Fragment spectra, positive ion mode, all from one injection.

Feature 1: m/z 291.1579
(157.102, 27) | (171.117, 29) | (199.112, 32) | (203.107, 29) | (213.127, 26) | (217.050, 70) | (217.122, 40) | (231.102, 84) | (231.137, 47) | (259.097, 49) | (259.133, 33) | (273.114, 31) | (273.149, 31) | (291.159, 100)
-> The ion is C17H23O4+. Eluted at 288 s.
Peaks:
  m/z 157.102 C12H13+
  m/z 171.117 C13H15+
  m/z 199.112 C14H15O+ loss of C3H8O3
  m/z 203.107 C13H15O2+ loss of C4H8O2
  m/z 213.127 C15H17O+ loss of C2H6O3
  m/z 217.122 C14H17O2+ loss of C3H6O2
  m/z 231.102 C14H15O3+ loss of C3H8O
  m/z 231.137 C15H19O2+ loss of C2H4O2
  m/z 259.133 C16H19O3+ loss of CH4O
  m/z 273.149 C17H21O3+ loss of H2O
  m/z 291.159 C17H23O4+ precursor

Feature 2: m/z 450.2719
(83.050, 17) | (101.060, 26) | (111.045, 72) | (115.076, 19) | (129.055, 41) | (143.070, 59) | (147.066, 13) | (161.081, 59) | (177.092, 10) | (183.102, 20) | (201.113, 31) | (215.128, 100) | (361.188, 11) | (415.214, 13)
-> C21H40NO9+; most likely C21H36O9 as [M+NH4]+. No structure assigned. Eluted at 290 s.
Peaks:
  m/z 83.050 C5H7O+
  m/z 101.060 C5H9O2+
  m/z 111.045 C6H7O2+
  m/z 115.076 C6H11O2+
  m/z 129.055 C6H9O3+
  m/z 143.070 C7H11O3+
  m/z 147.066 C6H11O4+
  m/z 161.081 C7H13O4+
  m/z 177.092 C11H13O2+
  m/z 183.102 C10H15O3+
  m/z 201.113 C10H17O4+
  m/z 215.128 C11H19O4+
  m/z 361.188 C17H29O8+ loss of C4H11NO

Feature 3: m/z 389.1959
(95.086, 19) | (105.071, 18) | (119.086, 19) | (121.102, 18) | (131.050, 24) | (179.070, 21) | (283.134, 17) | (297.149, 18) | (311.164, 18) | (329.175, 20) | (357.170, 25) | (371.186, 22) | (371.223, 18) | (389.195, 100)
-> The ion is C22H29O6+. Eluted at 291 s.
Peaks:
  m/z 95.086 C7H11+
  m/z 105.071 C8H9+
  m/z 119.086 C9H11+
  m/z 121.102 C9H13+
  m/z 131.050 C9H7O+
  m/z 179.070 C10H11O3+
  m/z 283.134 C18H19O3+
  m/z 297.149 C19H21O3+ loss of C3H8O3
  m/z 311.164 C20H23O3+ loss of C2H6O3
  m/z 329.175 C20H25O4+ loss of C2H4O2
  m/z 357.170 C21H25O5+ loss of CH4O
  m/z 371.186 C22H27O5+ loss of H2O
  m/z 389.195 C22H29O6+ precursor

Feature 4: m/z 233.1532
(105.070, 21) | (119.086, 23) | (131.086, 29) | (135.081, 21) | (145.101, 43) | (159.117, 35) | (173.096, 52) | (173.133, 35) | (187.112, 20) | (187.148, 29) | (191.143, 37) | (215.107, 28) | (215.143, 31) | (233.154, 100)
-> The ion is C15H21O2+. Eluted at 293 s.
Peaks:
  m/z 105.070 C8H9+
  m/z 119.086 C9H11+
  m/z 131.086 C10H11+
  m/z 135.081 C9H11O+ loss of C6H10O
  m/z 145.101 C11H13+ loss of C4H8O2
  m/z 159.117 C12H15+ loss of C3H6O2
  m/z 173.096 C12H13O+ loss of C3H8O
  m/z 173.133 C13H17+ loss of C2H4O2
  m/z 187.112 C13H15O+ loss of C2H6O
  m/z 187.148 C14H19+ loss of CH2O2
  m/z 191.143 C13H19O+ loss of C2H2O
  m/z 215.143 C15H19O+ loss of H2O
  m/z 233.154 C15H21O2+ precursor

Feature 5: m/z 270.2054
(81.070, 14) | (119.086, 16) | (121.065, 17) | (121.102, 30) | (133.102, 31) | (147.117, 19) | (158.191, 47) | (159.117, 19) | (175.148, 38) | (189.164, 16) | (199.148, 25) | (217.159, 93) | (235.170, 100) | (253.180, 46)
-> The ion is C15H28NO3+. Eluted at 295 s.
Peaks:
  m/z 81.070 C6H9+
  m/z 119.086 C9H11+
  m/z 121.065 C8H9O+
  m/z 121.102 C9H13+
  m/z 133.102 C10H13+
  m/z 147.117 C11H15+
  m/z 158.191 C10H24N+
  m/z 159.117 C12H15+
  m/z 175.148 C13H19+ loss of C2H9NO3
  m/z 189.164 C14H21+ loss of CH7NO3
  m/z 199.148 C15H19+ loss of H9NO3
  m/z 217.159 C15H21O+ loss of 2 H2O + NH3
  m/z 235.170 C15H23O2+ loss of H2O + NH3
  m/z 253.180 C15H25O3+ loss of NH3

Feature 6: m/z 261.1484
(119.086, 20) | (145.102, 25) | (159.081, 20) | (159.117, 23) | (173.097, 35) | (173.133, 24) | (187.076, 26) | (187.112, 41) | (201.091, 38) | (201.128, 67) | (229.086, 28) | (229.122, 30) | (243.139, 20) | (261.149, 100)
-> The ion is C16H21O3+. Eluted at 297 s.
Peaks:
  m/z 119.086 C9H11+
  m/z 145.102 C11H13+
  m/z 159.081 C11H11O+
  m/z 159.117 C12H15+
  m/z 173.097 C12H13O+ loss of C4H8O2
  m/z 173.133 C13H17+ loss of C3H4O3
  m/z 187.076 C12H11O2+ loss of C4H10O
  m/z 187.112 C13H15O+ loss of C3H6O2
  m/z 201.091 C13H13O2+ loss of C3H8O
  m/z 201.128 C14H17O+ loss of C2H4O2
  m/z 229.122 C15H17O2+ loss of CH4O
  m/z 243.139 C16H19O2+ loss of H2O
  m/z 261.149 C16H21O3+ precursor

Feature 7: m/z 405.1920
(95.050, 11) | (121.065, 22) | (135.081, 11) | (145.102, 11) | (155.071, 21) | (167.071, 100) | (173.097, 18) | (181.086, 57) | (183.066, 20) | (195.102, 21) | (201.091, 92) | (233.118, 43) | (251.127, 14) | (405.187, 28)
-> [M+H]+ of C22H28O7. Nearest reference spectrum Fragransin B2, COc1cc(C2OC(c3cc(OC)c(O)c(OC)c3)C(C)C2C)cc(OC)c1O; the fit is partial, so an isomer is as likely. Eluted at 297 s.
Peaks:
  m/z 95.050 C6H7O+
  m/z 121.065 C8H9O+
  m/z 135.081 C9H11O+
  m/z 145.102 C11H13+
  m/z 155.071 C8H11O3+
  m/z 167.071 C9H11O3+
  m/z 173.097 C12H13O+
  m/z 181.086 C10H13O3+
  m/z 183.066 C9H11O4+
  m/z 195.102 C11H15O3+
  m/z 201.091 C13H13O2+
  m/z 233.118 C14H17O3+

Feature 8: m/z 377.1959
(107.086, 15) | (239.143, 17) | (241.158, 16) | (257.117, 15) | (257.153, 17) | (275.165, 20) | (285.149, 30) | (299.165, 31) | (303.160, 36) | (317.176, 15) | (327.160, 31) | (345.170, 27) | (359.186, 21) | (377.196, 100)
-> The ion is C21H29O6+. Eluted at 300 s.
Peaks:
  m/z 107.086 C8H11+
  m/z 239.143 C17H19O+
  m/z 241.158 C17H21O+
  m/z 257.117 C16H17O3+
  m/z 257.153 C17H21O2+
  m/z 275.165 C17H23O3+
  m/z 285.149 C18H21O3+ loss of C3H8O3
  m/z 299.165 C19H23O3+ loss of C2H6O3
  m/z 303.160 C18H23O4+ loss of C3H6O2
  m/z 317.176 C19H25O4+ loss of C2H4O2
  m/z 327.160 C20H23O4+ loss of CH6O2
  m/z 345.170 C20H25O5+ loss of CH4O
  m/z 359.186 C21H27O5+ loss of H2O
  m/z 377.196 C21H29O6+ precursor

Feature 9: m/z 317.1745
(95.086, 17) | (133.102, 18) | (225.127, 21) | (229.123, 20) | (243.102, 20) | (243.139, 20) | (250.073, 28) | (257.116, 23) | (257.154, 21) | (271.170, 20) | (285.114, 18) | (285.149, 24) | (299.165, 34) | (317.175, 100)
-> The ion is C19H25O4+. Eluted at 302 s.
Peaks:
  m/z 95.086 C7H11+
  m/z 133.102 C10H13+
  m/z 225.127 C16H17O+ loss of C3H8O3
  m/z 229.123 C15H17O2+ loss of C4H8O2
  m/z 243.102 C15H15O3+ loss of C4H10O
  m/z 243.139 C16H19O2+ loss of C3H6O2
  m/z 257.116 C16H17O3+ loss of C3H8O
  m/z 257.154 C17H21O2+ loss of C2H4O2
  m/z 271.170 C18H23O2+ loss of CH2O2
  m/z 285.149 C18H21O3+ loss of CH4O
  m/z 299.165 C19H23O3+ loss of H2O
  m/z 317.175 C19H25O4+ precursor

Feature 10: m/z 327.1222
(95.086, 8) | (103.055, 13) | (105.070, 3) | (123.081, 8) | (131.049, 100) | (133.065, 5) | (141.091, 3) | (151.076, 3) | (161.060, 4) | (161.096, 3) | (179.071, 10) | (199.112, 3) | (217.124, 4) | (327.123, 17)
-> The ion is C19H19O5+. Eluted at 303 s.
Peaks:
  m/z 95.086 C7H11+
  m/z 103.055 C8H7+
  m/z 123.081 C8H11O+
  m/z 131.049 C9H7O+
  m/z 133.065 C9H9O+
  m/z 179.071 C10H11O3+
  m/z 327.123 C19H19O5+ precursor

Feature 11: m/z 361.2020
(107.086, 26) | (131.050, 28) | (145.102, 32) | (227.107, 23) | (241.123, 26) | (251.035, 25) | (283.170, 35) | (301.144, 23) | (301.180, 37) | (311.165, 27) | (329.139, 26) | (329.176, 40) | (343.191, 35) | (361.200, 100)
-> The ion is C21H29O5+. Eluted at 310 s.
Peaks:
  m/z 107.086 C8H11+
  m/z 131.050 C9H7O+
  m/z 145.102 C11H13+
  m/z 227.107 C15H15O2+
  m/z 241.123 C16H17O2+
  m/z 283.170 C19H23O2+ loss of C2H6O3
  m/z 301.144 C18H21O4+ loss of C3H8O
  m/z 301.180 C19H25O3+ loss of C2H4O2
  m/z 311.165 C20H23O3+ loss of CH6O2
  m/z 329.176 C20H25O4+ loss of CH4O
  m/z 343.191 C21H27O4+ loss of H2O
  m/z 361.200 C21H29O5+ precursor

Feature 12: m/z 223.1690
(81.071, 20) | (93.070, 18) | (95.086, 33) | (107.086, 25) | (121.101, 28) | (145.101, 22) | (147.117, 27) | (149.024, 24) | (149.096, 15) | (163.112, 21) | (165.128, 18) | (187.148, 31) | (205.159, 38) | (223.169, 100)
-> The ion is C14H23O2+. Eluted at 311 s.
Peaks:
  m/z 81.071 C6H9+
  m/z 93.070 C7H9+
  m/z 95.086 C7H11+
  m/z 107.086 C8H11+
  m/z 121.101 C9H13+
  m/z 145.101 C11H13+ loss of C3H10O2
  m/z 147.117 C11H15+ loss of C3H8O2
  m/z 149.096 C10H13O+ loss of C4H10O
  m/z 163.112 C11H15O+ loss of C3H8O
  m/z 165.128 C11H17O+ loss of C3H6O
  m/z 187.148 C14H19+ loss of 2 H2O
  m/z 205.159 C14H21O+ loss of H2O
  m/z 223.169 C14H23O2+ precursor

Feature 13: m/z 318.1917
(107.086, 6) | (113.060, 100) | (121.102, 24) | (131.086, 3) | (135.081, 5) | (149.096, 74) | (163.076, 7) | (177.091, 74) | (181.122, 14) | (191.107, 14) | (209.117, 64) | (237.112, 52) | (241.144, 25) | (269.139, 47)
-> C15H28NO6+; most likely C15H24O6 as [M+NH4]+. No structure assigned. Eluted at 314 s.
Peaks:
  m/z 107.086 C8H11+
  m/z 113.060 C6H9O2+
  m/z 121.102 C9H13+
  m/z 135.081 C9H11O+
  m/z 149.096 C10H13O+
  m/z 163.076 C10H11O2+
  m/z 181.122 C11H17O2+
  m/z 191.107 C12H15O2+
  m/z 209.117 C12H17O3+
  m/z 237.112 C13H17O4+ loss of C2H11NO2
  m/z 241.144 C13H21O4+ loss of C2H7NO2
  m/z 269.139 C14H21O5+ loss of CH7NO

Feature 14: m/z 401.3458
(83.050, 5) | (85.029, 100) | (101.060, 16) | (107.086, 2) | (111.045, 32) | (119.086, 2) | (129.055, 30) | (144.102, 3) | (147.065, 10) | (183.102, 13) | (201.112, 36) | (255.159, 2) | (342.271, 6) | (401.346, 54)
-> Unknown. Eluted at 315 s.

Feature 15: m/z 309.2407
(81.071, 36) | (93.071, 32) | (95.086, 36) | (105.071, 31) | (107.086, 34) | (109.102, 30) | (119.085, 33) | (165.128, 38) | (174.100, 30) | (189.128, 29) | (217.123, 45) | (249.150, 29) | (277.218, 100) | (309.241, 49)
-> The ion is C19H33O3+. Eluted at 317 s.
Peaks:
  m/z 81.071 C6H9+
  m/z 93.071 C7H9+
  m/z 95.086 C7H11+
  m/z 105.071 C8H9+
  m/z 107.086 C8H11+
  m/z 109.102 C8H13+
  m/z 119.085 C9H11+
  m/z 165.128 C11H17O+
  m/z 277.218 C18H29O2+ loss of CH4O
  m/z 309.241 C19H33O3+ precursor

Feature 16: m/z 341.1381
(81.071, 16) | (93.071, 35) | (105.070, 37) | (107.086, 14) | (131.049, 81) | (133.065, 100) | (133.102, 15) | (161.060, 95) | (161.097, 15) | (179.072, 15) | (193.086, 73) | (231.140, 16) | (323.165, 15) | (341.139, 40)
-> The ion is C20H21O5+. Eluted at 318 s.
Chance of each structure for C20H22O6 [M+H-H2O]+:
  COc1cc(C=CCOC(=O)C=CC2C=CC(O)=CC2)cc(OC)c1O: 5%
  COC(=O)C1=COC(O)C2C1CC(OC(=O)C=Cc1ccccc1)C2C (in silico): 5%
  other: 90%
Peaks:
  m/z 81.071 C6H9+
  m/z 93.071 C7H9+
  m/z 105.070 C8H9+
  m/z 107.086 C8H11+
  m/z 131.049 C9H7O+
  m/z 133.065 C9H9O+
  m/z 133.102 C10H13+
  m/z 161.060 C10H9O2+
  m/z 161.097 C11H13O+
  m/z 179.072 C10H11O3+
  m/z 193.086 C11H13O3+
  m/z 341.139 C20H21O5+ precursor

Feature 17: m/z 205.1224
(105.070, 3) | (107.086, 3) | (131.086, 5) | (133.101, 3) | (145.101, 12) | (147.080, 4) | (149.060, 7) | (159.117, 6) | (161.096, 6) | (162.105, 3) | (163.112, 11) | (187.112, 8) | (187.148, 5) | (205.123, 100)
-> The ion is C13H17O2+. Eluted at 319 s.
Peaks:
  m/z 105.070 C8H9+
  m/z 107.086 C8H11+ loss of C5H6O2
  m/z 131.086 C10H11+ loss of C3H6O2
  m/z 133.101 C10H13+ loss of C3H4O2
  m/z 145.101 C11H13+ loss of C2H4O2
  m/z 147.080 C10H11O+ loss of C3H6O
  m/z 149.060 C9H9O2+ loss of C4H8
  m/z 159.117 C12H15+ loss of CH2O2
  m/z 161.096 C11H13O+ loss of C2H4O
  m/z 162.105 C11H14O+•
  m/z 163.112 C11H15O+ loss of C2H2O
  m/z 187.112 C13H15O+ loss of H2O
  m/z 205.123 C13H17O2+ precursor

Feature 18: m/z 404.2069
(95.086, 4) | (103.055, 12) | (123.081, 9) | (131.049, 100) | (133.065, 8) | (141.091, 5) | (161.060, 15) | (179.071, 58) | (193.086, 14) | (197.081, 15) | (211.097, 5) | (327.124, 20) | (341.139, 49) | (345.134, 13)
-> The ion is C22H30NO6+. Eluted at 322 s.
Peaks:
  m/z 95.086 C7H11+
  m/z 103.055 C8H7+
  m/z 123.081 C8H11O+
  m/z 131.049 C9H7O+
  m/z 133.065 C9H9O+
  m/z 141.091 C8H13O2+
  m/z 161.060 C10H9O2+
  m/z 179.071 C10H11O3+
  m/z 193.086 C11H13O3+
  m/z 197.081 C10H13O4+
  m/z 211.097 C11H15O4+
  m/z 327.124 C19H19O5+ loss of C3H11NO
  m/z 341.139 C20H21O5+ loss of C2H9NO
  m/z 345.134 C19H21O6+ loss of C3H9N

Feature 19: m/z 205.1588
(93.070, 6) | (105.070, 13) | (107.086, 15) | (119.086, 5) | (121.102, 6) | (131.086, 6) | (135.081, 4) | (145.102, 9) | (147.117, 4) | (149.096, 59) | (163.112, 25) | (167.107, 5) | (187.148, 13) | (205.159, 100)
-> The ion is C14H21O+. Eluted at 330 s.
Peaks:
  m/z 93.070 C7H9+
  m/z 105.070 C8H9+
  m/z 107.086 C8H11+ loss of C6H10O
  m/z 119.086 C9H11+ loss of C5H10O
  m/z 121.102 C9H13+ loss of C5H8O
  m/z 131.086 C10H11+ loss of C4H10O
  m/z 135.081 C9H11O+ loss of C5H10
  m/z 145.102 C11H13+ loss of C3H8O
  m/z 147.117 C11H15+ loss of C3H6O
  m/z 149.096 C10H13O+ loss of C4H8
  m/z 163.112 C11H15O+ loss of C3H6
  m/z 187.148 C14H19+ loss of H2O
  m/z 205.159 C14H21O+ precursor

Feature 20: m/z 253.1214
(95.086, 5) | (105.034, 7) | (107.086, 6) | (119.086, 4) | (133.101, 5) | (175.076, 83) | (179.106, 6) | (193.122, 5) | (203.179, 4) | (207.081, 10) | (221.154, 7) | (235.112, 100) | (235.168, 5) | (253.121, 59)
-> C17H17O2+; most likely C17H16O2 as [M+H]+. No structure assigned. Eluted at 330 s.
Peaks:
  m/z 95.086 C7H11+
  m/z 105.034 C7H5O+
  m/z 107.086 C8H11+
  m/z 119.086 C9H11+
  m/z 133.101 C10H13+
  m/z 175.076 C11H11O2+ loss of C6H6
  m/z 207.081 C15H11O+ loss of C2H6O
  m/z 235.112 C17H15O+ loss of H2O
  m/z 253.121 C17H17O2+ precursor

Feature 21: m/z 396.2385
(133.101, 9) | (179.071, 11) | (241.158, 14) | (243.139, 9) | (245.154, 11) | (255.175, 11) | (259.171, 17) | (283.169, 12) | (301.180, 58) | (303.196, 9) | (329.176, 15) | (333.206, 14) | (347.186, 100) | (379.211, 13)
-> C21H34NO6+; most likely C21H30O6 as [M+NH4]+. No structure assigned. Eluted at 334 s.
Peaks:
  m/z 133.101 C10H13+
  m/z 179.071 C10H11O3+
  m/z 245.154 C16H21O2+
  m/z 255.175 C18H23O+
  m/z 259.171 C17H23O2+
  m/z 283.169 C19H23O2+
  m/z 301.180 C19H25O3+ loss of C2H9NO3
  m/z 303.196 C19H27O3+ loss of C2H7NO3
  m/z 329.176 C20H25O4+ loss of CH9NO2
  m/z 333.206 C20H29O4+ loss of CH5NO2
  m/z 347.186 C20H27O5+ loss of CH7NO
  m/z 379.211 C21H31O6+ loss of NH3

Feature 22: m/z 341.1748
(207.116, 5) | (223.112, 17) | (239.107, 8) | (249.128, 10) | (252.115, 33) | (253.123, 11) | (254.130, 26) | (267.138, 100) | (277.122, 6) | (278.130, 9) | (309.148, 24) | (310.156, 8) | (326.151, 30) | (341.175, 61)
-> The ion is C21H25O4+. Eluted at 335 s.
Peaks:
  m/z 207.116 C16H15+
  m/z 223.112 C16H15O+
  m/z 239.107 C16H15O2+
  m/z 249.128 C18H17O+ loss of C3H8O3
  m/z 252.115 C17H16O2+•
  m/z 253.123 C17H17O2+ loss of C4H8O2
  m/z 254.130 C17H18O2+•
  m/z 267.138 C18H19O2+ loss of C3H6O2
  m/z 277.122 C19H17O2+ loss of C2H8O2
  m/z 309.148 C20H21O3+ loss of CH4O
  m/z 326.151 C20H22O4+•
  m/z 341.175 C21H25O4+ precursor

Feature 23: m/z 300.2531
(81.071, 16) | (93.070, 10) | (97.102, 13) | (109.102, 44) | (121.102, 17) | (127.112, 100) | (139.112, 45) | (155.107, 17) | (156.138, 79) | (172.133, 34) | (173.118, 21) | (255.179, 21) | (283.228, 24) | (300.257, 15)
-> The ion is C17H34NO3+. Eluted at 342 s.
Peaks:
  m/z 81.071 C6H9+
  m/z 93.070 C7H9+
  m/z 97.102 C7H13+
  m/z 109.102 C8H13+
  m/z 121.102 C9H13+
  m/z 127.112 C8H15O+
  m/z 139.112 C9H15O+
  m/z 155.107 C9H15O2+
  m/z 156.138 C9H18NO+
  m/z 172.133 C9H18NO2+
  m/z 173.118 C9H17O3+
  m/z 283.228 C17H31O3+ loss of NH3
  m/z 300.257 C17H34NO3+ precursor

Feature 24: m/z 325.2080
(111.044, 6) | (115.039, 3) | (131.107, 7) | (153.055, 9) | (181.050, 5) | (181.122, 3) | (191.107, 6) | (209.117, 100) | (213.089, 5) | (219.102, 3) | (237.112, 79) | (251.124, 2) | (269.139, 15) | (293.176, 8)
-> No annotation. Eluted at 351 s.

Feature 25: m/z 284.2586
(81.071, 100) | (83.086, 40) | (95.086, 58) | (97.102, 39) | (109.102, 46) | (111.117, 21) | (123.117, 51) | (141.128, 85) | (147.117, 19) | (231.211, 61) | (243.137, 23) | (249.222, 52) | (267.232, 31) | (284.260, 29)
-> The ion is C17H34NO2+. Eluted at 361 s.
Peaks:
  m/z 81.071 C6H9+
  m/z 83.086 C6H11+
  m/z 95.086 C7H11+
  m/z 97.102 C7H13+
  m/z 109.102 C8H13+
  m/z 111.117 C8H15+
  m/z 123.117 C9H15+
  m/z 141.128 C9H17O+
  m/z 147.117 C11H15+
  m/z 231.211 C17H27+ loss of 2 H2O + NH3
  m/z 249.222 C17H29O+ loss of H2O + NH3
  m/z 267.232 C17H31O2+ loss of NH3
  m/z 284.260 C17H34NO2+ precursor

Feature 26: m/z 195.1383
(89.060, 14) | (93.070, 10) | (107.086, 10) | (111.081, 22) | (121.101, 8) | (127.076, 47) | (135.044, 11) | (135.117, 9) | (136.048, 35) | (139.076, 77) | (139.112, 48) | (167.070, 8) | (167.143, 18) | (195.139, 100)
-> The ion is C12H19O2+. Eluted at 363 s.
Peaks:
  m/z 93.070 C7H9+
  m/z 107.086 C8H11+ loss of C4H8O2
  m/z 111.081 C7H11O+ loss of C5H8O
  m/z 121.101 C9H13+ loss of C3H6O2
  m/z 127.076 C7H11O2+ loss of C5H8
  m/z 135.117 C10H15+ loss of C2H4O2
  m/z 139.076 C8H11O2+ loss of C4H8
  m/z 139.112 C9H15O+ loss of C3H4O
  m/z 167.143 C11H19O+ loss of CO
  m/z 195.139 C12H19O2+ precursor

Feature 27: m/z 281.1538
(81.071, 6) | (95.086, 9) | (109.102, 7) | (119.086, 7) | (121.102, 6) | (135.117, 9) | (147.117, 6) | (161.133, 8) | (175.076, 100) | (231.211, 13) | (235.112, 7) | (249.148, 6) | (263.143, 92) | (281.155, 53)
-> The ion is C19H21O2+. Eluted at 372 s.
Peaks:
  m/z 81.071 C6H9+
  m/z 95.086 C7H11+
  m/z 109.102 C8H13+
  m/z 119.086 C9H11+
  m/z 121.102 C9H13+
  m/z 135.117 C10H15+
  m/z 147.117 C11H15+
  m/z 161.133 C12H17+
  m/z 175.076 C11H11O2+
  m/z 235.112 C17H15O+ loss of C2H6O
  m/z 263.143 C19H19O+ loss of H2O
  m/z 281.155 C19H21O2+ precursor

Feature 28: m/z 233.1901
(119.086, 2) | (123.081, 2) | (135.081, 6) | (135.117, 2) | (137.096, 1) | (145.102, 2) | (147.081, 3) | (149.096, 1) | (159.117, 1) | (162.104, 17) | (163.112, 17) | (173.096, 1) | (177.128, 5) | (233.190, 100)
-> The ion is C16H25O+. Eluted at 381 s.
Peaks:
  m/z 119.086 C9H11+
  m/z 123.081 C8H11O+
  m/z 135.081 C9H11O+ loss of C7H14
  m/z 135.117 C10H15+ loss of C6H10O
  m/z 137.096 C9H13O+ loss of C7H12
  m/z 145.102 C11H13+ loss of C5H12O
  m/z 147.081 C10H11O+ loss of C6H14
  m/z 149.096 C10H13O+ loss of C6H12
  m/z 159.117 C12H15+ loss of C4H10O
  m/z 162.104 C11H14O+•
  m/z 163.112 C11H15O+ loss of C5H10
  m/z 177.128 C12H17O+ loss of C4H8
  m/z 233.190 C16H25O+ precursor

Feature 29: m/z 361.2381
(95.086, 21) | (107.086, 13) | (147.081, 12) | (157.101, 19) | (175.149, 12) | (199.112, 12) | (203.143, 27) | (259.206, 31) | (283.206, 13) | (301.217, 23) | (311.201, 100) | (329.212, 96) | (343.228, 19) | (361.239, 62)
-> The ion is C22H33O4+. Eluted at 385 s.
Peaks:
  m/z 95.086 C7H11+
  m/z 107.086 C8H11+
  m/z 147.081 C10H11O+
  m/z 157.101 C12H13+
  m/z 175.149 C13H19+
  m/z 199.112 C14H15O+
  m/z 203.143 C14H19O+
  m/z 259.206 C18H27O+
  m/z 283.206 C20H27O+ loss of C2H6O3
  m/z 301.217 C20H29O2+ loss of C2H4O2
  m/z 311.201 C21H27O2+ loss of CH6O2
  m/z 329.212 C21H29O3+ loss of CH4O
  m/z 343.228 C22H31O3+ loss of H2O
  m/z 361.239 C22H33O4+ precursor

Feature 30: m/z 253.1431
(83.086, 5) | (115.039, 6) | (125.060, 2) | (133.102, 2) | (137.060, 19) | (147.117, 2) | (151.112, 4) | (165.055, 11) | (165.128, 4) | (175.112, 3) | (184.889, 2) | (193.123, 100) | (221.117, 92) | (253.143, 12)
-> C14H21O4+; most likely C14H20O4 as [M+H]+. No structure assigned. Eluted at 404 s.
Chance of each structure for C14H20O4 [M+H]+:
  COC(=O)CCC(=O)C1=C(C)C(=O)CCC1(C)C (in silico): 9%
  COC(=O)C1(C)CC2C(=O)CC1(C)C(=O)C2(C)C: 7%
  other: 84%
Peaks:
  m/z 83.086 C6H11+
  m/z 115.039 C5H7O3+
  m/z 137.060 C8H9O2+
  m/z 165.055 C9H9O3+ loss of C5H12O
  m/z 193.123 C12H17O2+ loss of C2H4O2
  m/z 221.117 C13H17O3+ loss of CH4O
  m/z 253.143 C14H21O4+ precursor

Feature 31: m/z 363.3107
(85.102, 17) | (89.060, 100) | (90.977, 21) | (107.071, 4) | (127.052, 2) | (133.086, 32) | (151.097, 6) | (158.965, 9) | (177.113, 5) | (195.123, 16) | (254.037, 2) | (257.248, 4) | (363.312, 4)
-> C20H43O5+; most likely C20H42O5 as [M+H]+. No structure assigned. Eluted at 437 s.
Chance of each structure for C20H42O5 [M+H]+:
  3,6,9,12-Tetraoxatetracosan-1-ol, CCCCCCCCCCCCOCCOCCOCCOCCO: 30%
  2-[2-[2-[2-(3-methylundecoxy)ethoxy]ethoxy]ethoxy]ethanol, CCCCCCCCC(C)CCOCCOCCOCCOCCO: 3%
  2-[2-[2-(2-dodecan-2-yloxyethoxy)ethoxy]ethoxy]ethanol, CCCCCCCCCCC(C)OCCOCCOCCOCCO: 3%
  other: 64%
Peaks:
  m/z 85.102 C6H13+
  m/z 107.071 C4H11O3+
  m/z 151.097 C6H15O4+
  m/z 195.123 C8H19O5+
  m/z 363.312 C20H43O5+ precursor

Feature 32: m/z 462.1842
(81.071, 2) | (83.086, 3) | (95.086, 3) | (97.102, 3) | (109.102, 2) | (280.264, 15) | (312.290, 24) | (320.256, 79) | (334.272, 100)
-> No annotation. Eluted at 489 s.

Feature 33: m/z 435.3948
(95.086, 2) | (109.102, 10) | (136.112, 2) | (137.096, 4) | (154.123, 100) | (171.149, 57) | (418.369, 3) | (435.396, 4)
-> The ion is C27H51N2O2+. Eluted at 518 s.
Peaks:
  m/z 109.102 C8H13+
  m/z 154.123 C9H16NO+
  m/z 171.149 C9H19N2O+
  m/z 435.396 C27H51N2O2+ precursor

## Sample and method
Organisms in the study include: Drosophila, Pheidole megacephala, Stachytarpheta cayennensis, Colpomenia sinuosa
MS platform: Q Exactive
Preparation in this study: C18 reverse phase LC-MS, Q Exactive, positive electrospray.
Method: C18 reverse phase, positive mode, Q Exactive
Latitude and longitude as deposited: 21.62 N, 158.01 W
Material: seawater dissolved organic matter
Extract: methanol (100%)
Study: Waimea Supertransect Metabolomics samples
